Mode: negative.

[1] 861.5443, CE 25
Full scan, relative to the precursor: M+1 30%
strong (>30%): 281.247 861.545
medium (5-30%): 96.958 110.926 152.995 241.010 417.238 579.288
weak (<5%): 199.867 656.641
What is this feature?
Lipid: PI 18:1_18:1 (C45H83O13P, [M-H]-). Double-bond positions are not determined. Elutes at 540 s.
Peaks:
  152.995 C3H6O5P-
  241.010 C6H10O8P-
  281.247 C18H33O2-
  417.238 C21H38O6P-
  579.288 C27H48O11P-
  861.545 C45H82O13P- precursor

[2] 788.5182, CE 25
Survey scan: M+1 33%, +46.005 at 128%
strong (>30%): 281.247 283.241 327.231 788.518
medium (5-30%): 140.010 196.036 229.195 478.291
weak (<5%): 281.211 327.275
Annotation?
Lipid: PE 18:1_22:6 (C45H76NO8P, [M-H]-). Elutes at 543 s.
Peaks:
  140.010 C2H7NO4P-
  196.036 C5H11NO5P-
  229.195 C17H25-
  281.247 C18H33O2-
  283.241 C21H31-
  327.231 C22H31O2-
  788.518 C45H75NO8P- precursor

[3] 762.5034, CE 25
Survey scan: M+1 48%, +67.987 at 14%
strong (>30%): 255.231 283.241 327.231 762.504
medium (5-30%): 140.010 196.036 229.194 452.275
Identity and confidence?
Level 3: PE 16:0_22:6 | C43H74NO8P | [M-H]-. Double-bond positions are not determined. Elutes at 537 s.
Peaks:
  140.010 C2H7NO4P-
  196.036 C5H11NO5P-
  229.194 C17H25-
  255.231 C16H31O2-
  283.241 C21H31-
  327.231 C22H31O2-
  452.275 C21H43NO7P-
  762.504 C43H73NO8P- precursor

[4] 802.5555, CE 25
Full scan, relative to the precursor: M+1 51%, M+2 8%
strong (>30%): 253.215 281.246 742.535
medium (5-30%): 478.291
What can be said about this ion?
Level 3: PC 16:1_18:1 | C42H80NO8P | [M+HCOO]-. Elutes at 545 s.
Peaks:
  253.215 C16H29O2-
  281.246 C18H33O2-
  478.291 C23H45NO7P-
  742.535 C41H77NO8P-

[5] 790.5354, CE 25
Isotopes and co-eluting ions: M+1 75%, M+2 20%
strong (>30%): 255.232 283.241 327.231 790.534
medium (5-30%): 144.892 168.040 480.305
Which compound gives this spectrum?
Ion C45H77NO8P-, likely [M-H]- of C45H78NO8P; structure open. Class: Glycerophospholipids. Confidence 0.99. Elutes at 537 s.
Peaks:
  255.232 C16H31O2-
  283.241 C21H31-
  327.231 C22H31O2-
  480.305 C23H47NO7P-
  790.534 C45H77NO8P- precursor
Candidates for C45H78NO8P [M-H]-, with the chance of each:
  PE-NMe2(16:0/22:6(4Z,7Z,10Z,13Z,16Z,19Z)), CCC=CCC=CCC=CCC=CCC=CCC=CCCC(=O)OC(COC(=O)CCCCCCCCCCCCCCC)COP(=O)(O)OCCN(C)C (0.22)
  PE-NMe2(22:6(4Z,7Z,10Z,13Z,16Z,19Z)/16:0), CCC=CCC=CCC=CCC=CCC=CCC=CCCC(=O)OCC(COP(=O)(O)OCCN(C)C)OC(=O)CCCCCCCCCCCCCCC (0.17)
  none of these (0.61)

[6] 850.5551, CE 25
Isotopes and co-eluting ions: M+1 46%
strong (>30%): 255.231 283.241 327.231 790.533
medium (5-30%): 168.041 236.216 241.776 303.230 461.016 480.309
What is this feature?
Level 3: PC 16:0_22:6 | C46H80NO8P | [M+HCOO]-. Elutes at 546 s.
Peaks:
  168.041 C4H11NO4P-
  255.231 C16H31O2-
  283.241 C21H31-
  303.230 C20H31O2-
  327.231 C22H31O2-
  480.309 C30H42NO4-
  790.533 C45H77NO8P-

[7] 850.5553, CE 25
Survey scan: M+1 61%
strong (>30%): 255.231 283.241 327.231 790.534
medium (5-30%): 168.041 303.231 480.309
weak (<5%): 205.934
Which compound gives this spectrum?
[M+HCOO]- of PC 16:0_22:6, C46H80NO8P (rule-based lipid annotation). Elutes at 538 s.
Peaks:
  168.041 C4H11NO4P-
  255.231 C16H31O2-
  283.241 C21H31-
  303.231 C20H31O2-
  327.231 C22H31O2-
  480.309 C30H42NO4-
  790.534 C45H77NO8P-

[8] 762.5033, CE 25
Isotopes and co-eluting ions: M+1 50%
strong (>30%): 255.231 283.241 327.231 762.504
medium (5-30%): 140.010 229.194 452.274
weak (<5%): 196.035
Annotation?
phosphatidylethanolamine; PE 16:0_22:6; C43H74NO8P; [M-H]-. Elutes at 551 s.
Peaks:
  140.010 C2H7NO4P-
  229.194 C17H25-
  255.231 C16H31O2-
  283.241 C21H31-
  327.231 C22H31O2-
  452.274 C21H43NO7P-
  762.504 C43H73NO8P- precursor

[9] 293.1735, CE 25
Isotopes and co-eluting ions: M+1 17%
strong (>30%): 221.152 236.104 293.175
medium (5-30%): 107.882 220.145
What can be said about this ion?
Ion C17H25O4-, likely [M-H]- of C17H26O4; structure open. Confidence 0.99. Elutes at 539 s.
Peaks:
  220.145 C14H20O2-•
  221.152 C14H21O2-
  236.104 C13H16O4-•
  293.175 C17H25O4- precursor
Candidates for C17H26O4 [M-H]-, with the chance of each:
  CC(C)(C)C1=CC(O)(CCC(=O)O)C=C(C(C)(C)C)C1=O (0.37)
  CCOC(=O)C1=CC(O)(C(C)(C)C)C(=O)C(C(C)(C)C)=C1 (0.04)
  (3,5-ditert-butyl-4-hydroxyphenyl) 3-hydroxypropanoate, CC(C)(C)c1cc(OC(=O)CCO)cc(C(C)(C)C)c1O (0.04)
  none of these (0.55)

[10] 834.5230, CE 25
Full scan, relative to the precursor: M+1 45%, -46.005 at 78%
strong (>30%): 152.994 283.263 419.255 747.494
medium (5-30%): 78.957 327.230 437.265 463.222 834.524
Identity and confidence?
Level 3: PS 18:0_22:6 | C46H78NO10P | [M-H]-. Elutes at 542 s.
Peaks:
  152.994 C3H6O5P-
  283.263 C18H35O2-
  327.230 C22H31O2-
  419.255 C21H40O6P-
  437.265 C21H42O7P-
  463.222 C25H36O6P-
  834.524 C46H77NO10P- precursor

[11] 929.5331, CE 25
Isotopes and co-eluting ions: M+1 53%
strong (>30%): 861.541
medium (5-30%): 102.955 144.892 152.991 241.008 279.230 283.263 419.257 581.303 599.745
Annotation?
Unknown. Elutes at 551 s.

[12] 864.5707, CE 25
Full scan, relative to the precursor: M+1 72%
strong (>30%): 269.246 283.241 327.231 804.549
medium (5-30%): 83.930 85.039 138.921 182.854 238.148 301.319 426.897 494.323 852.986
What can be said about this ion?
[M+HCOO]- of PC 17:0_22:6, C47H82NO8P (rule-based lipid annotation). Elutes at 546 s.
Peaks:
  269.246 C17H33O2-
  283.241 C21H31-
  327.231 C22H31O2-
  494.323 C31H44NO4-
  804.549 C46H79NO8P-

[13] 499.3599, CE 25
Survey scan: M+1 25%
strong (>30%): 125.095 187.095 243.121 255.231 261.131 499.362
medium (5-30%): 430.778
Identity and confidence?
The ion is C28H51O7-. Class: Glycerolipids. Confidence 1.00. Elutes at 539 s.
Peaks:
  125.095 C8H13O-
  243.121 C12H19O5-
  255.231 C16H31O2-
  499.362 C28H51O7- precursor

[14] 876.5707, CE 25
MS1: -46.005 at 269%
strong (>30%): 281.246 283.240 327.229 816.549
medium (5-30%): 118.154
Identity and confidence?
Level 3: PC 18:1_22:6 | C48H82NO8P | [M+HCOO]-. Elutes at 543 s.
Peaks:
  281.246 C18H33O2-
  283.240 C21H31-
  327.229 C22H31O2-
  816.549 C47H79NO8P-

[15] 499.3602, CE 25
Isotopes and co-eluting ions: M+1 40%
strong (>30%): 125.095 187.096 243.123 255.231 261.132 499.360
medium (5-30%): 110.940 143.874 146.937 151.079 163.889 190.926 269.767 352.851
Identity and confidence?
The ion is C28H51O7-. Class: Glycerolipids. Confidence 1.00. Elutes at 549 s.
Peaks:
  125.095 C8H13O-
  187.096 C9H15O4-
  243.123 C12H19O5-
  255.231 C16H31O2-
  261.132 C12H21O6-
  499.360 C28H51O7- precursor

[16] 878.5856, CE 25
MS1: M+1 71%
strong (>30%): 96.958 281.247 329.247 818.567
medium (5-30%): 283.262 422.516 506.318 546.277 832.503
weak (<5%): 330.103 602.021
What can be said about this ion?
[M+HCOO]- of PC 18:1_22:5, C48H84NO8P (rule-based lipid annotation). Elutes at 550 s.
Peaks:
  281.247 C18H33O2-
  283.262 C18H35O2-
  329.247 C22H33O2-
  818.567 C47H81NO8P-

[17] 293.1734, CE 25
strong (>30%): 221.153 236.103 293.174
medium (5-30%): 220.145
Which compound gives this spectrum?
Ion C17H25O4-, likely [M-H]- of C17H26O4; structure open. Confidence 0.99. Elutes at 547 s.
Peaks:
  220.145 C14H20O2-•
  221.153 C14H21O2-
  236.103 C13H16O4-•
  293.174 C17H25O4- precursor
Candidates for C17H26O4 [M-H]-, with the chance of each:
  CC(C)(C)C1=CC(O)(CCC(=O)O)C=C(C(C)(C)C)C1=O (0.37)
  CCOC(=O)C1=CC(O)(C(C)(C)C)C(=O)C(C(C)(C)C)=C1 (0.04)
  (3,5-ditert-butyl-4-hydroxyphenyl) 3-hydroxypropanoate, CC(C)(C)c1cc(OC(=O)CCO)cc(C(C)(C)C)c1O (0.04)
  none of these (0.55)

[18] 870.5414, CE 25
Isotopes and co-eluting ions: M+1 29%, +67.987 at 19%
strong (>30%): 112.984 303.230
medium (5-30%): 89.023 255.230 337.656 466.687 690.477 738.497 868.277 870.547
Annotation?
The ion is C44H82NNaO12P-. This ion alone may not settle the call. Confidence 0.93. Elutes at 547 s.
Peaks:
  112.984 C2H2NaO4-
  255.230 C16H31O2-
  303.230 C20H31O2-
  870.547 C44H82NNaO12P- precursor

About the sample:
Sample origin: Mus musculus
MS platform: Thermo Q Exactive Plus Orbitrap
Time: 16 weeks
Treatment: high-fat diet
Material: liver
Method: negative mode, reversed phase C18
Genotype: wild type
This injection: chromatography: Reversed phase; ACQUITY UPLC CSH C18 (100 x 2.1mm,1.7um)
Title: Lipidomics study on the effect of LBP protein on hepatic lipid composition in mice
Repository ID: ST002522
